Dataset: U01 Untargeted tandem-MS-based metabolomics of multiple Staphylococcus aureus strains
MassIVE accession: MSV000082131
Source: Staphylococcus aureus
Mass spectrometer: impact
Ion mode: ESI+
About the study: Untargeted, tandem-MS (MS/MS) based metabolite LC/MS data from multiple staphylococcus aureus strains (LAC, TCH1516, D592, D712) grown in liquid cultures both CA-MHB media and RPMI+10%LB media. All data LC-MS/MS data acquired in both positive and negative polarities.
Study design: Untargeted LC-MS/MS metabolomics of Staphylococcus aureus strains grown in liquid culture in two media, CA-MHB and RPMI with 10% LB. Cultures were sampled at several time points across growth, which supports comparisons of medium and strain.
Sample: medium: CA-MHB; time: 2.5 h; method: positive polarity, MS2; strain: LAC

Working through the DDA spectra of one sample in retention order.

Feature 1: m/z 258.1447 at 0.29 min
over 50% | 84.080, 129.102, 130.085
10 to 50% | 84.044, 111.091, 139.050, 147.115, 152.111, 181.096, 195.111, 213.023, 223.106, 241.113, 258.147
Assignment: Composition C11H20N3O4+; not identified further. Class: Carboxylic acids and derivatives.
Fragment ions: 84.044: C4H6NO+ | 84.080: C5H10N+ | 111.091: C6H11N2+ | 129.102: C6H13N2O+ | 130.085: C6H12NO2+ | 139.050: C6H7N2O2+ | 181.096: C9H13N2O2+ (loss of C2H7NO2) | 195.111: C10H15N2O2+ (loss of CH5NO2) | 223.106: C11H15N2O3+ (loss of H2O + NH3)

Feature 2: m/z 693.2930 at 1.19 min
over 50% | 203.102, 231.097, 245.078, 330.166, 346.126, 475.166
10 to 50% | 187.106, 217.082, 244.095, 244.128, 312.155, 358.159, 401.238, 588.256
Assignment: C27H45N6O15+; most likely C27H44N6O15 as [M+H]+. No structure assigned.
Fragment ions: 187.106: C8H15N2O3+ | 244.095: C14H14NO3+ | 244.128: C10H18N3O4+ | 588.256: C22H42N3O15+

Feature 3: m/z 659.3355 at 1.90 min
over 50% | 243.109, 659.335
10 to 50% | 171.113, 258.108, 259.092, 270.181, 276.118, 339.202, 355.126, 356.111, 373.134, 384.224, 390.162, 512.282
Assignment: C27H47N8O11+; most likely C27H46N8O11 as [M+H]+. No structure assigned. Class: Polypeptides.
Fragment ions: 171.113: C8H15N2O2+ | 270.181: C13H24N3O3+ | 373.134: C14H21N4O8+ | 659.335: precursor

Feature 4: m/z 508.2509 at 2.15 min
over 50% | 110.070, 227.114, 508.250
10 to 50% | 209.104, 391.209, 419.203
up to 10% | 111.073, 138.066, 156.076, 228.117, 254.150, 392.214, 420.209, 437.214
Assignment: C22H34N7O7+; most likely C22H33N7O7 as [M+H]+. No structure assigned. Class: Polypeptides.
Fragment ions: 110.070: C5H8N3+ | 138.066: C6H8N3O+ | 156.076: C6H10N3O2+ | 391.209: C18H27N6O4+ | 419.203: C19H27N6O5+ (loss of C3H7NO2) | 437.214: C19H29N6O6+ (loss of C3H5NO) | 508.250: precursor
Candidates for C22H33N7O7 [M+H]+, with the chance of each: 0.21 CCC(C)C(NC(=O)CNC(=O)C1CCC(=O)N1)C(=O)NC(Cc1cnc[nH]1)C(=O)NC(C)C(=O)O (in silico) | 0.79 something else

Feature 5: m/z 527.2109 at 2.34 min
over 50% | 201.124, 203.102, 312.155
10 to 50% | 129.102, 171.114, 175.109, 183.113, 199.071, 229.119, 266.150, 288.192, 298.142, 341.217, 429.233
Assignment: C19H36N4O11P+; most likely C19H35N4O11P as [M+H]+. No structure assigned.
Fragment ions: 129.102: C6H13N2O+ | 203.102: C8H15N2O4+ | 429.233: C19H33N4O7+ (loss of H3PO4)
